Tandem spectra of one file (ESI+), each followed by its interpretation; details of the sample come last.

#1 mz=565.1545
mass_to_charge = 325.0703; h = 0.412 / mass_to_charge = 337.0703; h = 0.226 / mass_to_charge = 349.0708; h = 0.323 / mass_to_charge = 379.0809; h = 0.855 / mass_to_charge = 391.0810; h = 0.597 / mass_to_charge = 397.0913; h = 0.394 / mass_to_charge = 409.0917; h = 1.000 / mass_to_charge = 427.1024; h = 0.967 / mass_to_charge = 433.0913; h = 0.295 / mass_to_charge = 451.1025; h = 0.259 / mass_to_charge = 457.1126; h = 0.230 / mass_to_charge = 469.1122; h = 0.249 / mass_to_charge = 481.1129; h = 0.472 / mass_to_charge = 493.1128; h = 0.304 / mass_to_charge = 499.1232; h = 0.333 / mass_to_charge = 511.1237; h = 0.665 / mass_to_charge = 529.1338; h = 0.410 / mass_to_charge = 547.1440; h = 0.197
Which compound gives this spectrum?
C26H28O14, seen as [M+H]+. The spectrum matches Isoschaftoside, O=c1cc(-c2ccc(O)cc2)oc2c(C3OC(CO)C(O)C(O)C3O)c(O)c(C3OCC(O)C(O)C3O)c(O)c12 (MSI level 2). The spectrum does not separate it from Schaftoside (O=c1cc(-c2ccc(O)cc2)oc2c(C3OCC(O)C(O)C3O)c(O)c(C3OC(CO)C(O)C(O)C3O)c(O)c12). It comes off at 3.8 min.
Peak assignments: 529.1338 C26H25O12+ loss of 2 H2O; 511.1237 C26H23O11+ loss of 3 H2O; 499.1232 C25H23O11+ loss of CH6O3; 493.1128 C26H21O10+ loss of H8O4; 481.1129 C25H21O10+ loss of CH8O4; 469.1122 C24H21O10+ loss of C2H8O4; 451.1025 C24H19O9+ loss of C2H10O5; 433.0913 C24H17O8+ loss of C2H12O6; 427.1024 C22H19O9+ loss of C4H10O5; 397.0913 C21H17O8+ loss of C5H12O6; 337.0703 C19H13O6+; 325.0703 C18H13O6+

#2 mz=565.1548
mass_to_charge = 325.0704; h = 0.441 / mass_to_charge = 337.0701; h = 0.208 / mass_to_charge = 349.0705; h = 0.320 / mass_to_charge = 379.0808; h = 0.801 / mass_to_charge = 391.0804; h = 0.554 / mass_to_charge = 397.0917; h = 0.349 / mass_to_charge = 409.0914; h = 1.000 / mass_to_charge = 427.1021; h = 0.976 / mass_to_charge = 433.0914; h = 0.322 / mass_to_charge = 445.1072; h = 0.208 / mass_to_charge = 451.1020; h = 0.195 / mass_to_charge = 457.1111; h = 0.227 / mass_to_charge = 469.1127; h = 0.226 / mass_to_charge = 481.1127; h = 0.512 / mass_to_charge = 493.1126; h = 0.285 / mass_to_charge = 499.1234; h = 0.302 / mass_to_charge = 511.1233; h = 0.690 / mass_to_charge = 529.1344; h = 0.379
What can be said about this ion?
Neutral formula C26H28O14 ([M+H]+); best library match Isoschaftoside, SMILES O=c1cc(-c2ccc(O)cc2)oc2c(C3OC(CO)C(O)C(O)C3O)c(O)c(C3OCC(O)C(O)C3O)c(O)c12. Ambiguous: Schaftoside (O=c1cc(-c2ccc(O)cc2)oc2c(C3OCC(O)C(O)C3O)c(O)c(C3OC(CO)C(O)C(O)C3O)c(O)c12) fits too. It comes off at 3.8 min.
Peak assignments: 529.1344 C26H25O12+ loss of 2 H2O; 511.1233 C26H23O11+ loss of 3 H2O; 499.1234 C25H23O11+ loss of CH6O3; 493.1126 C26H21O10+ loss of H8O4; 481.1127 C25H21O10+ loss of CH8O4; 469.1127 C24H21O10+ loss of C2H8O4; 451.1020 C24H19O9+ loss of C2H10O5; 433.0914 C24H17O8+ loss of C2H12O6; 427.1021 C22H19O9+ loss of C4H10O5; 397.0917 C21H17O8+ loss of C5H12O6; 337.0701 C19H13O6+; 325.0704 C18H13O6+

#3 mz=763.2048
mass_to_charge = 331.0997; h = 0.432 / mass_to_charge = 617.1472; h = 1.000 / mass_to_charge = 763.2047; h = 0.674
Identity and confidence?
Ion formula C33H40NaO19+; adduct and structure open. Confidence 0.99. It comes off at 3.9 min.
Peak assignments: 763.2047 precursor; 617.1472 C27H30NaO15+ loss of C6H10O4; 331.0997 C12H20NaO9+
Structure candidates for C33H40O19 [M+Na]+, most likely first: 0.05 CC1OC(Oc2cc(O)c3c(=O)c(OC4OC(C)C(O)C(O)C4OC4C(O)OC(CO)C(O)C4O)c(-c4ccc(O)cc4)oc3c2)C(O)C(O)C1O; 0.05 CC1OC(OCC2OC(Oc3c(-c4ccc(O)cc4)oc4cc(C5OC(CO)C(O)C(O)C5O)cc(O)c4c3=O)C(O)C(O)C2O)C(O)C(O)C1O; 0.04 CC1OC(Oc2c(-c3ccc(O)cc3)oc3cc(OC4OC(CO)C(O)C(O)C4OC4OC(C)C(O)C(O)C4O)cc(O)c3c2=O)C(O)C(O)C1O; 0.03 CC1OC(Oc2cc(O)c3c(=O)c(O)c(-c4ccc(OC5C(CO)OC(OC6C(C)OC(O)C(O)C6O)C(O)C5O)cc4)oc3c2)C(O)C(O)C1O; 0.83 other

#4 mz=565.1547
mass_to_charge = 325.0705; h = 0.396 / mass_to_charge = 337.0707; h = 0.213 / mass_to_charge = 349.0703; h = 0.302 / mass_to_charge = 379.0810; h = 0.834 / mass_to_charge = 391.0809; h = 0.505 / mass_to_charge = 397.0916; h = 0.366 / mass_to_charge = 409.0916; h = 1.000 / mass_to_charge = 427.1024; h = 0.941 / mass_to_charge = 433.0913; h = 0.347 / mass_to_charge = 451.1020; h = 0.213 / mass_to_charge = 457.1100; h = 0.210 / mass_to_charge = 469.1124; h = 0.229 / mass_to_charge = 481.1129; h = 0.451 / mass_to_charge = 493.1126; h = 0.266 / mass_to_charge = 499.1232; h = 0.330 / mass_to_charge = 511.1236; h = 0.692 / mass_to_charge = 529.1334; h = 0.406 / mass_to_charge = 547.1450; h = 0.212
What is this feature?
[M+H]+ of Isoschaftoside (C26H28O14); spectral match. O=c1cc(-c2ccc(O)cc2)oc2c(C3OC(CO)C(O)C(O)C3O)c(O)c(C3OCC(O)C(O)C3O)c(O)c12 Alternative with the same formula: Schaftoside (O=c1cc(-c2ccc(O)cc2)oc2c(C3OCC(O)C(O)C3O)c(O)c(C3OC(CO)C(O)C(O)C3O)c(O)c12). It comes off at 3.9 min.
Peak assignments: 529.1334 C26H25O12+ loss of 2 H2O; 511.1236 C26H23O11+ loss of 3 H2O; 499.1232 C25H23O11+ loss of CH6O3; 493.1126 C26H21O10+ loss of H8O4; 481.1129 C25H21O10+ loss of CH8O4; 469.1124 C24H21O10+ loss of C2H8O4; 451.1020 C24H19O9+ loss of C2H10O5; 433.0913 C24H17O8+ loss of C2H12O6; 427.1024 C22H19O9+ loss of C4H10O5; 397.0916 C21H17O8+ loss of C5H12O6; 337.0707 C19H13O6+; 325.0705 C18H13O6+

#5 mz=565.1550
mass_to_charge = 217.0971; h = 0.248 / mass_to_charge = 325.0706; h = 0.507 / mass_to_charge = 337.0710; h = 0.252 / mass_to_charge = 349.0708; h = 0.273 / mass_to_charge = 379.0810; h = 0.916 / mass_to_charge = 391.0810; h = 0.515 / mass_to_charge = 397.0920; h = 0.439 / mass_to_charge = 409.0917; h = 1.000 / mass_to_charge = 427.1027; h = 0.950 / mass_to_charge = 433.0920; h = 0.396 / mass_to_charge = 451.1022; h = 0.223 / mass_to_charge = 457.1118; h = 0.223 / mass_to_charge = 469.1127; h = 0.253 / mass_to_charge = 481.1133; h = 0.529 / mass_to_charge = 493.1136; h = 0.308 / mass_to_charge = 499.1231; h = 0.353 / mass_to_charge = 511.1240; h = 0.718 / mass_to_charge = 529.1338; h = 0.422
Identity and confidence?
Putatively Isoschaftoside (C26H28O14, [M+H]+): c1cc(-c2cc(=O)c3c(O)c(C4OCC(O)C(O)C4O)c(O)c(C4OC(CO)C(O)C(O)C4O)c3o2)ccc1O The spectrum does not separate it from Schaftoside (O=c1cc(-c2ccc(O)cc2)oc2c(C3OCC(O)C(O)C3O)c(O)c(C3OC(CO)C(O)C(O)C3O)c(O)c12). It comes off at 3.9 min.
Peak assignments: 529.1338 C26H25O12+ loss of 2 H2O; 511.1240 C26H23O11+ loss of 3 H2O; 499.1231 C25H23O11+ loss of CH6O3; 493.1136 C26H21O10+ loss of H8O4; 481.1133 C25H21O10+ loss of CH8O4; 469.1127 C24H21O10+ loss of C2H8O4; 457.1118 C23H21O10+ loss of C3H8O4; 451.1022 C24H19O9+ loss of C2H10O5; 433.0920 C24H17O8+ loss of C2H12O6; 427.1027 C22H19O9+ loss of C4H10O5; 397.0920 C21H17O8+ loss of C5H12O6; 337.0710 C19H13O6+; 325.0706 C18H13O6+

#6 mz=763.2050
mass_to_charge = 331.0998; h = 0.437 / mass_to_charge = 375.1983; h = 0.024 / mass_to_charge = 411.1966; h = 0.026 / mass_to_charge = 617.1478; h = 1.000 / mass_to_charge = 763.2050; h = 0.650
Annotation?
Ion formula C33H40NaO19+; adduct and structure open. Class: Flavonoids. Confidence 0.99. It comes off at 3.9 min.
Peak assignments: 763.2050 precursor; 617.1478 C27H30NaO15+ loss of C6H10O4; 331.0998 C12H20NaO9+
Structure candidates for C33H40O19 [M+Na]+, most likely first: 0.05 CC1OC(Oc2cc(O)c3c(=O)c(OC4OC(C)C(O)C(O)C4OC4C(O)OC(CO)C(O)C4O)c(-c4ccc(O)cc4)oc3c2)C(O)C(O)C1O; 0.05 CC1OC(OCC2OC(Oc3c(-c4ccc(O)cc4)oc4cc(C5OC(CO)C(O)C(O)C5O)cc(O)c4c3=O)C(O)C(O)C2O)C(O)C(O)C1O; 0.04 CC1OC(Oc2c(-c3ccc(O)cc3)oc3cc(OC4OC(CO)C(O)C(O)C4OC4OC(C)C(O)C(O)C4O)cc(O)c3c2=O)C(O)C(O)C1O; 0.03 CC1OC(Oc2cc(O)c3c(=O)c(O)c(-c4ccc(OC5C(CO)OC(OC6C(C)OC(O)C(O)C6O)C(O)C5O)cc4)oc3c2)C(O)C(O)C1O; 0.83 other

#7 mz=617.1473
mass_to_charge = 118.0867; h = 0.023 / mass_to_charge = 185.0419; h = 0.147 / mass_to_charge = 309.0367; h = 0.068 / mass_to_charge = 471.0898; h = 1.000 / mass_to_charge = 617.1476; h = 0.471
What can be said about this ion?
Kaempferol-3-O-glucoside-7-O-rhamnoside, CC1OC(Oc2cc(O)c3c(=O)c(OC4OC(CO)C(O)C(O)C4O)c(-c4ccc(O)cc4)oc3c2)C(O)C(O)C1O or a close isomer (C27H30O15, [M+Na]+). Confidence 0.95. It comes off at 3.9 min.
Peak assignments: 617.1476 precursor; 471.0898 C21H20NaO11+ loss of C6H10O4; 309.0367 C15H10NaO6+; 185.0419 C6H10NaO5+
Structure candidates for C27H30O15 [M+Na]+, most likely first: 0.31 Kaempferol-3-O-glucoside-7-O-rhamnoside, CC1OC(Oc2cc(O)c3c(=O)c(OC4OC(CO)C(O)C(O)C4O)c(-c4ccc(O)cc4)oc3c2)C(O)C(O)C1O; 0.11 kaempferol 3-O-rhamnoside-7-O-glucoside, CC1OC(Oc2c(-c3ccc(O)cc3)oc3cc(OC4OC(CO)C(O)C(O)C4O)cc(O)c3c2=O)C(O)C(O)C1O; 0.03 CC1OC(Oc2cc(O)cc3oc(-c4ccc(O)cc4)c(OC4OC(CO)C(O)C(O)C4O)c(=O)c23)C(O)C(O)C1O; 0.55 other

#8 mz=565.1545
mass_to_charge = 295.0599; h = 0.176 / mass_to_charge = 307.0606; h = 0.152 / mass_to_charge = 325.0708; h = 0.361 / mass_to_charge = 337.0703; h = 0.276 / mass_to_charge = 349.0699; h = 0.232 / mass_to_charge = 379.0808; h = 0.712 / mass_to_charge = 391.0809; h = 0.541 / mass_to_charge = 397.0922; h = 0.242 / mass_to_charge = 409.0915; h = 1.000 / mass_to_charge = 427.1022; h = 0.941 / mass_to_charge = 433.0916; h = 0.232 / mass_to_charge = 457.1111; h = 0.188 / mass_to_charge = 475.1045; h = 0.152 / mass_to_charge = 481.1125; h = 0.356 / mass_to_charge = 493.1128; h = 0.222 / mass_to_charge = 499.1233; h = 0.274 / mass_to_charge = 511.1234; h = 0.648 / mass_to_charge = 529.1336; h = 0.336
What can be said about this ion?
C26H28O14, seen as [M+H]+. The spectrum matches Isoschaftoside, O=c1cc(-c2ccc(O)cc2)oc2c(C3OC(CO)C(O)C(O)C3O)c(O)c(C3OCC(O)C(O)C3O)c(O)c12 (MSI level 2). Could also be Schaftoside (O=c1cc(-c2ccc(O)cc2)oc2c(C3OCC(O)C(O)C3O)c(O)c(C3OC(CO)C(O)C(O)C3O)c(O)c12). It comes off at 3.9 min.
Peak assignments: 529.1336 C26H25O12+ loss of 2 H2O; 511.1234 C26H23O11+ loss of 3 H2O; 499.1233 C25H23O11+ loss of CH6O3; 493.1128 C26H21O10+ loss of H8O4; 481.1125 C25H21O10+ loss of CH8O4; 475.1045 C26H19O9+ loss of H10O5; 433.0916 C24H17O8+ loss of C2H12O6; 427.1022 C22H19O9+ loss of C4H10O5; 397.0922 C21H17O8+ loss of C5H12O6; 337.0703 C19H13O6+; 325.0708 C18H13O6+; 307.0606 C18H11O5+; 295.0599 C17H11O5+

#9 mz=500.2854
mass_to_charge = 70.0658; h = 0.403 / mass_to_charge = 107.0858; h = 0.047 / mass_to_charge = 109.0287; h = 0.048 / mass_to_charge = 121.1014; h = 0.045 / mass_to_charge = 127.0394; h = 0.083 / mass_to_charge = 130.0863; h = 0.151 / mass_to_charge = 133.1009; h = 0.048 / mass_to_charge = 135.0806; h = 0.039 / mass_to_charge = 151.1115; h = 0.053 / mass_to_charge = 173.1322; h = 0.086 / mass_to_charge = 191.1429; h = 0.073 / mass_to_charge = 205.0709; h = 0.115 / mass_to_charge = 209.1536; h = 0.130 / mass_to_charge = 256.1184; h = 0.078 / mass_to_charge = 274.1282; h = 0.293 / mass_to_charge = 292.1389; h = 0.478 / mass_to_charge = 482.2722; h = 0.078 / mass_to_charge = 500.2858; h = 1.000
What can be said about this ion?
Tentative composition C25H42NO9+. This ion alone may not settle the call. Confidence 0.55. It comes off at 4.0 min.
Peak assignments: 500.2858 precursor; 292.1389 C12H22NO7+; 274.1282 C12H20NO6+; 256.1184 C12H18NO5+; 209.1536 C13H21O2+; 205.0709 C8H13O6+; 191.1429 C13H19O+; 173.1322 C13H17+; 151.1115 C10H15O+; 135.0806 C9H11O+; 133.1009 C10H13+; 130.0863 C6H12NO2+; 127.0394 C6H7O3+; 121.1014 C9H13+; 109.0287 C6H5O2+; 107.0858 C8H11+; 70.0658 C4H8N+

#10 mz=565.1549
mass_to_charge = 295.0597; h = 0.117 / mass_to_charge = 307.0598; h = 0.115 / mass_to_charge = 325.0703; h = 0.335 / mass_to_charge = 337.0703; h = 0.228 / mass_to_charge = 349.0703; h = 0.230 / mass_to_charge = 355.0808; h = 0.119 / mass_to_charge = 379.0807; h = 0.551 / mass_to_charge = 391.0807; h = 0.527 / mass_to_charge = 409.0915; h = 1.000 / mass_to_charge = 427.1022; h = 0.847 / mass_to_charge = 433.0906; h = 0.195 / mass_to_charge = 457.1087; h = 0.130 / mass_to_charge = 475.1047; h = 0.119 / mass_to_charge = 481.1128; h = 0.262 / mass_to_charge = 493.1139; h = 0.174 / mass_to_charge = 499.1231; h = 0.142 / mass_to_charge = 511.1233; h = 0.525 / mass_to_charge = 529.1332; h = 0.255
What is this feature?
[M+H]+, C26H28O14, O=c1cc(-c2ccc(O)cc2)oc2c(C3OC(CO)C(O)C(O)C3O)c(O)c(C3OCC(O)C(O)C3O)c(O)c12, Isoschaftoside [level 2] The isomer Schaftoside (O=c1cc(-c2ccc(O)cc2)oc2c(C3OCC(O)C(O)C3O)c(O)c(C3OC(CO)C(O)C(O)C3O)c(O)c12) fits about as well. It comes off at 4.0 min.
Peak assignments: 529.1332 C26H25O12+ loss of 2 H2O; 511.1233 C26H23O11+ loss of 3 H2O; 499.1231 C25H23O11+ loss of CH6O3; 493.1139 C26H21O10+ loss of H8O4; 481.1128 C25H21O10+ loss of CH8O4; 475.1047 C26H19O9+ loss of H10O5; 433.0906 C24H17O8+ loss of C2H12O6; 427.1022 C22H19O9+ loss of C4H10O5; 355.0808 C19H15O7+; 337.0703 C19H13O6+; 325.0703 C18H13O6+; 307.0598 C18H11O5+; 295.0597 C17H11O5+

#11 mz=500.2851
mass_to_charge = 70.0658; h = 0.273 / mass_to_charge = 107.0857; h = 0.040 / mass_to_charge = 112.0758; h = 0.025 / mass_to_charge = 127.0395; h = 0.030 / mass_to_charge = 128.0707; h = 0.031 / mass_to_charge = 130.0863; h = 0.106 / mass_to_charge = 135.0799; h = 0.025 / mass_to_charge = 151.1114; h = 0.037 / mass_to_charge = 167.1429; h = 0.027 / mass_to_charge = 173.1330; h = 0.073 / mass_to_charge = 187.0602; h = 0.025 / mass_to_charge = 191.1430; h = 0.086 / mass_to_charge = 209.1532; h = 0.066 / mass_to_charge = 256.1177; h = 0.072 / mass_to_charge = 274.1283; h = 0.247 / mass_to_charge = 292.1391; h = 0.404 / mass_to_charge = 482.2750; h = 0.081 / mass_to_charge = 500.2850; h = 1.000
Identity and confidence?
Tentative composition C25H42NO9+. This ion alone may not settle the call. Confidence 0.60. It comes off at 4.0 min.
Peak assignments: 500.2850 precursor; 482.2750 C25H40NO8+ loss of H2O; 292.1391 C12H22NO7+; 274.1283 C12H20NO6+; 256.1177 C12H18NO5+; 209.1532 C13H21O2+; 191.1430 C13H19O+; 187.0602 C8H11O5+; 173.1330 C13H17+; 167.1429 C11H19O+; 151.1114 C10H15O+; 135.0799 C9H11O+; 130.0863 C6H12NO2+; 128.0707 C6H10NO2+; 127.0395 C6H7O3+; 112.0758 C6H10NO+; 107.0857 C8H11+; 70.0658 C4H8N+

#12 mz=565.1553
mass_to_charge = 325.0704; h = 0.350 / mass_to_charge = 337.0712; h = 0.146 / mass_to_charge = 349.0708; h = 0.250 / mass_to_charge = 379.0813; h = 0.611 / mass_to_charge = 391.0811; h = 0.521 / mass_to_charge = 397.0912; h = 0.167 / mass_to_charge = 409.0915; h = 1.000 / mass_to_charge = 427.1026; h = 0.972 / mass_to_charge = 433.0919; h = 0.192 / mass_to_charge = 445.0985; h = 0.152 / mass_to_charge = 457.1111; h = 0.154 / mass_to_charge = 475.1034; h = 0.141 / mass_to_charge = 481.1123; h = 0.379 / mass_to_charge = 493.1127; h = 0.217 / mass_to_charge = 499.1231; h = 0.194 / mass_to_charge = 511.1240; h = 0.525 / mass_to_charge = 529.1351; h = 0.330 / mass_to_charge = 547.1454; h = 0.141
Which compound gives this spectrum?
C26H28O14, seen as [M+H]+. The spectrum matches Isoschaftoside, O=c1cc(-c2ccc(O)cc2)oc2c(C3OC(CO)C(O)C(O)C3O)c(O)c(C3OCC(O)C(O)C3O)c(O)c12 (MSI level 2). The isomer Schaftoside (O=c1cc(-c2ccc(O)cc2)oc2c(C3OCC(O)C(O)C3O)c(O)c(C3OC(CO)C(O)C(O)C3O)c(O)c12) fits about as well. It comes off at 4.0 min.
Peak assignments: 529.1351 C26H25O12+ loss of 2 H2O; 511.1240 C26H23O11+ loss of 3 H2O; 499.1231 C25H23O11+ loss of CH6O3; 493.1127 C26H21O10+ loss of H8O4; 481.1123 C25H21O10+ loss of CH8O4; 475.1034 C26H19O9+ loss of H10O5; 445.0985 C18H21O13+ loss of C8H8O; 433.0919 C24H17O8+ loss of C2H12O6; 427.1026 C22H19O9+ loss of C4H10O5; 397.0912 C21H17O8+ loss of C5H12O6; 337.0712 C19H13O6+; 325.0704 C18H13O6+

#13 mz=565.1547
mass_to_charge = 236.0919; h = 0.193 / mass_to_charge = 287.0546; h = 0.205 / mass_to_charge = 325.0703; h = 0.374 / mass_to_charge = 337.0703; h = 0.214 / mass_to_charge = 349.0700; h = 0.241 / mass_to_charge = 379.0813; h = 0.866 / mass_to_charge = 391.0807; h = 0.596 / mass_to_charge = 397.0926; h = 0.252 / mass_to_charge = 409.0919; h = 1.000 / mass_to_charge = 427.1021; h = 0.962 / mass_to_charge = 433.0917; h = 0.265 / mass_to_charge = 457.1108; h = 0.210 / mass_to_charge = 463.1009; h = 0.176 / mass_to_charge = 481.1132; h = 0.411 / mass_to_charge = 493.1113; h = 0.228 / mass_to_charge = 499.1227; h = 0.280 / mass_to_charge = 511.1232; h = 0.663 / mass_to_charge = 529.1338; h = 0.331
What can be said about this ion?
Neutral formula C26H28O14 ([M+H]+); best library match Isoschaftoside, SMILES O=c1cc(-c2ccc(O)cc2)oc2c(C3OC(CO)C(O)C(O)C3O)c(O)c(C3OCC(O)C(O)C3O)c(O)c12. It comes off at 4.1 min.
Peak assignments: 529.1338 C26H25O12+ loss of 2 H2O; 511.1232 C26H23O11+ loss of 3 H2O; 499.1227 C25H23O11+ loss of CH6O3; 493.1113 C26H21O10+ loss of H8O4; 481.1132 C25H21O10+ loss of CH8O4; 463.1009 C25H19O9+ loss of CH10O5; 433.0917 C24H17O8+ loss of C2H12O6; 427.1021 C22H19O9+ loss of C4H10O5; 397.0926 C21H17O8+ loss of C5H12O6; 337.0703 C19H13O6+; 325.0703 C18H13O6+

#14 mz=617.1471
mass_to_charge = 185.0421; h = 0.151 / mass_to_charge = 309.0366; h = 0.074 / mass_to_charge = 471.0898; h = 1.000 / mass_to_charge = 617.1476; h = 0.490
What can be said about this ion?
Kaempferol-3-O-glucoside-7-O-rhamnoside, CC1OC(Oc2cc(O)c3c(=O)c(OC4OC(CO)C(O)C(O)C4O)c(-c4ccc(O)cc4)oc3c2)C(O)C(O)C1O or a close isomer (C27H30O15, [M+Na]+). Confidence 0.95. It comes off at 4.1 min.
Peak assignments: 617.1476 precursor; 471.0898 C21H20NaO11+ loss of C6H10O4; 309.0366 C15H10NaO6+; 185.0421 C6H10NaO5+
Structure candidates for C27H30O15 [M+Na]+, most likely first: 0.31 Kaempferol-3-O-glucoside-7-O-rhamnoside, CC1OC(Oc2cc(O)c3c(=O)c(OC4OC(CO)C(O)C(O)C4O)c(-c4ccc(O)cc4)oc3c2)C(O)C(O)C1O; 0.11 kaempferol 3-O-rhamnoside-7-O-glucoside, CC1OC(Oc2c(-c3ccc(O)cc3)oc3cc(OC4OC(CO)C(O)C(O)C4O)cc(O)c3c2=O)C(O)C(O)C1O; 0.03 CC1OC(Oc2cc(O)cc3oc(-c4ccc(O)cc4)c(OC4OC(CO)C(O)C(O)C4O)c(=O)c23)C(O)C(O)C1O; 0.55 other

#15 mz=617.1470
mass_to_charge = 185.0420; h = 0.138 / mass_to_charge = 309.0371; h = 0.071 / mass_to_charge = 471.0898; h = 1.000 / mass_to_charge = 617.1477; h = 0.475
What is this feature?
Kaempferol-3-O-glucoside-7-O-rhamnoside, CC1OC(Oc2cc(O)c3c(=O)c(OC4OC(CO)C(O)C(O)C4O)c(-c4ccc(O)cc4)oc3c2)C(O)C(O)C1O or a close isomer (C27H30O15, [M+Na]+). Confidence 0.95. It comes off at 4.1 min.
Peak assignments: 617.1477 precursor; 471.0898 C21H20NaO11+ loss of C6H10O4; 309.0371 C15H10NaO6+; 185.0420 C6H10NaO5+
Structure candidates for C27H30O15 [M+Na]+, most likely first: 0.31 Kaempferol-3-O-glucoside-7-O-rhamnoside, CC1OC(Oc2cc(O)c3c(=O)c(OC4OC(CO)C(O)C(O)C4O)c(-c4ccc(O)cc4)oc3c2)C(O)C(O)C1O; 0.11 kaempferol 3-O-rhamnoside-7-O-glucoside, CC1OC(Oc2c(-c3ccc(O)cc3)oc3cc(OC4OC(CO)C(O)C(O)C4O)cc(O)c3c2=O)C(O)C(O)C1O; 0.03 CC1OC(Oc2cc(O)cc3oc(-c4ccc(O)cc4)c(OC4OC(CO)C(O)C(O)C4O)c(=O)c23)C(O)C(O)C1O; 0.55 other

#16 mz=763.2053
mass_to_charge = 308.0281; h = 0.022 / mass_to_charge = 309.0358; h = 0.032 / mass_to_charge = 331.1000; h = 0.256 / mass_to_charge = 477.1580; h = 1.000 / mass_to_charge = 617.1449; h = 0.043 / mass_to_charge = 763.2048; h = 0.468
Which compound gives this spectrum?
Clitorin, CC1OC(OCC2OC(Oc3c(-c4ccc(O)cc4)oc4cc(O)cc(O)c4c3=O)C(OC3OC(C)C(O)C(O)C3O)C(O)C2O)C(O)C(O)C1O or a close isomer (C33H40O19, [M+Na]+). Class: Flavonoids. Confidence 0.97. It comes off at 4.2 min.
Peak assignments: 763.2048 precursor; 477.1580 C18H30NaO13+; 331.1000 C12H20NaO9+
Structure candidates for C33H40O19 [M+Na]+, most likely first: 0.22 Clitorin, CC1OC(OCC2OC(Oc3c(-c4ccc(O)cc4)oc4cc(O)cc(O)c4c3=O)C(OC3OC(C)C(O)C(O)C3O)C(O)C2O)C(O)C(O)C1O; 0.09 CC1OC(OCC2OC(Oc3c(-c4ccc(O)cc4)oc4cc(O)cc(O)c4c3=O)C(O)C(OC3OC(C)C(O)C(O)C3O)C2O)C(O)C(O)C1O; 0.69 other

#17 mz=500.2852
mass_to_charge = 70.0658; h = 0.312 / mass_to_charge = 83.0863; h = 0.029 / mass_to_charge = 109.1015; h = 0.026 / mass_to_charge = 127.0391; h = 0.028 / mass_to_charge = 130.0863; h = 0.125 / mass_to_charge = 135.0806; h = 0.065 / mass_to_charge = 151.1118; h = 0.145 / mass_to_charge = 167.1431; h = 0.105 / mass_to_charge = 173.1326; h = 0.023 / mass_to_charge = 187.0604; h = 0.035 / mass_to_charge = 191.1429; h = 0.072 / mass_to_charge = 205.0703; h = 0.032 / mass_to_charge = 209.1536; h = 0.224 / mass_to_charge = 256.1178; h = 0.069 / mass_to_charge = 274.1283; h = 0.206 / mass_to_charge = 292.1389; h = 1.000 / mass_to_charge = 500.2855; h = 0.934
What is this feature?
Tentative composition C25H42NO9+. This ion alone may not settle the call. Confidence 0.89. It comes off at 4.2 min.
Peak assignments: 500.2855 precursor; 292.1389 C12H22NO7+; 274.1283 C12H20NO6+; 256.1178 C12H18NO5+; 209.1536 C13H21O2+; 191.1429 C13H19O+; 167.1431 C11H19O+; 151.1118 C10H15O+; 135.0806 C9H11O+; 130.0863 C6H12NO2+; 70.0658 C4H8N+

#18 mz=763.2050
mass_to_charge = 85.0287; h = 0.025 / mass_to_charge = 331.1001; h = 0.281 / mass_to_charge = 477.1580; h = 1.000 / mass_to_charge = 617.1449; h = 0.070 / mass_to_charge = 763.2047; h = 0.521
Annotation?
Clitorin, CC1OC(OCC2OC(Oc3c(-c4ccc(O)cc4)oc4cc(O)cc(O)c4c3=O)C(OC3OC(C)C(O)C(O)C3O)C(O)C2O)C(O)C(O)C1O or a close isomer (C33H40O19, [M+Na]+). Confidence 0.97. It comes off at 4.2 min.
Peak assignments: 763.2047 precursor; 477.1580 C18H30NaO13+; 331.1001 C12H20NaO9+
Structure candidates for C33H40O19 [M+Na]+, most likely first: 0.22 Clitorin, CC1OC(OCC2OC(Oc3c(-c4ccc(O)cc4)oc4cc(O)cc(O)c4c3=O)C(OC3OC(C)C(O)C(O)C3O)C(O)C2O)C(O)C(O)C1O; 0.09 CC1OC(OCC2OC(Oc3c(-c4ccc(O)cc4)oc4cc(O)cc(O)c4c3=O)C(O)C(OC3OC(C)C(O)C(O)C3O)C2O)C(O)C(O)C1O; 0.69 other

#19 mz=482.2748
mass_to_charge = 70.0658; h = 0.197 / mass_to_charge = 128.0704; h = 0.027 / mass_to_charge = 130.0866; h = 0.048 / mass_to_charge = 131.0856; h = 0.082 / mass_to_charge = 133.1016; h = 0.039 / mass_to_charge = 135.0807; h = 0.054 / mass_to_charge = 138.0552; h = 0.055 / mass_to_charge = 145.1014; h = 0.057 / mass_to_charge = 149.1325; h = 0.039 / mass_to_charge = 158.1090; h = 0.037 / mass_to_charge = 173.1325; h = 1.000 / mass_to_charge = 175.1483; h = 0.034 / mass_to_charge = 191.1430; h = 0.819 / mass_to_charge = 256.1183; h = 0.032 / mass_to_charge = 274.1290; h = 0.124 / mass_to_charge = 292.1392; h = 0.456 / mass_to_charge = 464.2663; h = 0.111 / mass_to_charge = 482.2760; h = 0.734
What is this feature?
Ion formula C25H40NO8+; adduct and structure open. Confidence 0.96. It comes off at 4.2 min.
Peak assignments: 482.2760 precursor; 464.2663 C25H38NO7+ loss of H2O; 292.1392 C12H22NO7+ loss of C13H18O; 274.1290 C12H20NO6+; 191.1430 C13H19O+; 173.1325 C13H17+; 145.1014 C11H13+; 138.0552 C7H8NO2+; 135.0807 C9H11O+; 131.0856 C10H11+; 130.0866 C6H12NO2+; 70.0658 C4H8N+

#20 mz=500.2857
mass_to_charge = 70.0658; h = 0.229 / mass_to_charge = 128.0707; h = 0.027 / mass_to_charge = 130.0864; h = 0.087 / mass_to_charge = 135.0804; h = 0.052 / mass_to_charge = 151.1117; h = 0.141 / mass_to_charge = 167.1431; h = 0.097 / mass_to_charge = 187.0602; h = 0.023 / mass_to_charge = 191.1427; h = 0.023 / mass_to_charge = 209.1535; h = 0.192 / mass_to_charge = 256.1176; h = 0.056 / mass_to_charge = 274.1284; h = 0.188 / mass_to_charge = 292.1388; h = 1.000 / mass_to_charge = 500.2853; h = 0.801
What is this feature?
Ion formula C25H42NO9+; adduct and structure open. This ion alone may not settle the call. Confidence 0.91. It comes off at 4.3 min.
Peak assignments: 500.2853 precursor; 292.1388 C12H22NO7+; 274.1284 C12H20NO6+; 256.1176 C12H18NO5+; 209.1535 C13H21O2+; 167.1431 C11H19O+; 151.1117 C10H15O+; 135.0804 C9H11O+; 130.0864 C6H12NO2+; 70.0658 C4H8N+

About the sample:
Organism or sample type: Acmispon argophyllus
Mass spectrometer: Orbitrap Fusion
Study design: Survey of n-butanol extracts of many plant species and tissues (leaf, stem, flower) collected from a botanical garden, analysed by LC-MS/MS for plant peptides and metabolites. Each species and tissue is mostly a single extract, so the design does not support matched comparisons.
Setting: botanical garden, adult live plants
Title: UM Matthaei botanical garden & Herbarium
Keywords: Plant peptides
